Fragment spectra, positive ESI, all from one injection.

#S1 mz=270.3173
strong (>30%): 158.190 [C10H24N+] 270.317 [C18H40N+ (precursor)]
medium (5-30%): 156.173 [C10H22N+] 159.192
Call: The ion is C18H40N+. Class: Organonitrogen compounds. Estimated probability 0.95. Retention 7.3 min.
Structure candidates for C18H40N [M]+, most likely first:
  Dimethyldioctylammonium, CCCCCCCC[N+](C)(C)CCCCCCCC: 0.47
  other: 0.53

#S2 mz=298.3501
strong (>30%): 186.221 [C12H28N+] 298.349 [C20H44N+ (precursor)]
medium (5-30%): 158.190 [C10H24N+]
weak (<5%): 156.174 [C10H22N+] 159.193 184.205 [C12H26N+] 187.224
Call: The ion is C20H44N+. Class: Organonitrogen compounds. Estimated probability 1.00. Retention 8.1 min.

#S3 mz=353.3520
strong (>30%): 353.351 [C22H45N2O+ (precursor)]
medium (5-30%): 309.326 [C20H41N2+] 324.324 [C21H42NO+]
weak (<5%): 197.202 [C12H25N2+] 338.337
Call: The ion is C22H45N2O+. Estimated probability 0.98. Retention 8.5 min.

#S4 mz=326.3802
strong (>30%): 186.222 [C12H28N+] 326.380 [C22H48N+ (precursor)]
weak (<5%): 184.205 [C12H26N+] 187.224
Call: [M]+ of C22H48N: Didecyl-dimethylammonium, CCCCCCCCCC[N+](C)(C)CCCCCCCCCC, or an isomer much like it. Class: Organonitrogen compounds. Estimated probability 0.96. Retention 8.8 min.
Structure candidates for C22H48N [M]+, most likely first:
  Didecyl-dimethylammonium, CCCCCCCCCC[N+](C)(C)CCCCCCCCCC: 0.96
  other: 0.04

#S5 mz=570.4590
strong (>30%): 133.085 [C6H13O3+] 177.112 [C8H17O4+] 371.228 [C16H35O9+] 553.431 [C29H61O9+]
medium (5-30%): 127.147 [C9H19+] 134.088 178.117 183.210 [C13H27+] 221.136 [C10H21O5+] 222.137 227.235 [C15H31O+] 265.163 [C12H25O6+] 271.260 [C17H35O2+] 283.172 309.184 315.288 316.292 327.202 [C14H31O8+] 372.232 489.284 554.433 570.453 [C29H64NO9+ (precursor)]
Call: Likely formula C29H60O9 ([M+NH4]+, ion C29H64NO9+). Class: Organooxygen compounds. Estimated probability 0.99. Retention 9.1 min.
Structure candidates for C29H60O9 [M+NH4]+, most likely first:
  CCCCCCCCCCCCCOCCOCCOCCOCCOCCOCCOCCOCCO: 0.28
  CC(C)CCCCCCCCCCOCCOCCOCCOCCOCCOCCOCCOCCO: 0.10
  other: 0.62

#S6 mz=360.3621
strong (>30%): 268.299 [C18H38N+] 360.362 [C25H46N+ (precursor)]
medium (5-30%): 91.054 [C7H7+] 269.302
weak (<5%): 92.058 270.303 340.358
Call: [M]+ of C25H46N: Cetalkonium, CCCCCCCCCCCCCCCC[N+](C)(C)Cc1ccccc1, or an isomer much like it. Class: Benzene and substituted derivatives. Estimated probability 0.97. Retention 9.1 min.
Structure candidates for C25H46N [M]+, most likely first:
  Cetalkonium, CCCCCCCCCCCCCCCC[N+](C)(C)Cc1ccccc1: 0.97
  other: 0.03

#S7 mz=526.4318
strong (>30%): 133.086 177.111 327.201 [C14H31O8+]
medium (5-30%): 89.061 117.089 175.103 178.115 183.209 [C13H27+] 221.137 227.236 [C15H31O+] 239.148 [C10H23O6+] 271.262 [C17H35O2+] 283.174 [C12H27O7+] 315.289 328.206 465.383 [C25H53O7+] 509.403 [C27H57O8+] 526.429 [C27H60NO8+ (precursor)]
weak (<5%): 127.147 [C9H19+] 134.089 195.120 510.408
Call: Likely formula C27H56O8 ([M+NH4]+, ion C27H60NO8+). Class: Organooxygen compounds. Estimated probability 1.00. Retention 9.1 min.
Structure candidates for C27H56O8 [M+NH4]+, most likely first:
  CCCCCCCCCCCCCOCCOCCOCCOCCOCCOCCOCCO: 0.23
  CC(C)CCCCCCCCCCOCCOCCOCCOCCOCCOCCOCCO: 0.15
  other: 0.62

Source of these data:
Source given for the study: Homo sapiens
Acquired on: maXis
Run details: health: no asthma; material: child mattress dust
Data set: Mattress Dust
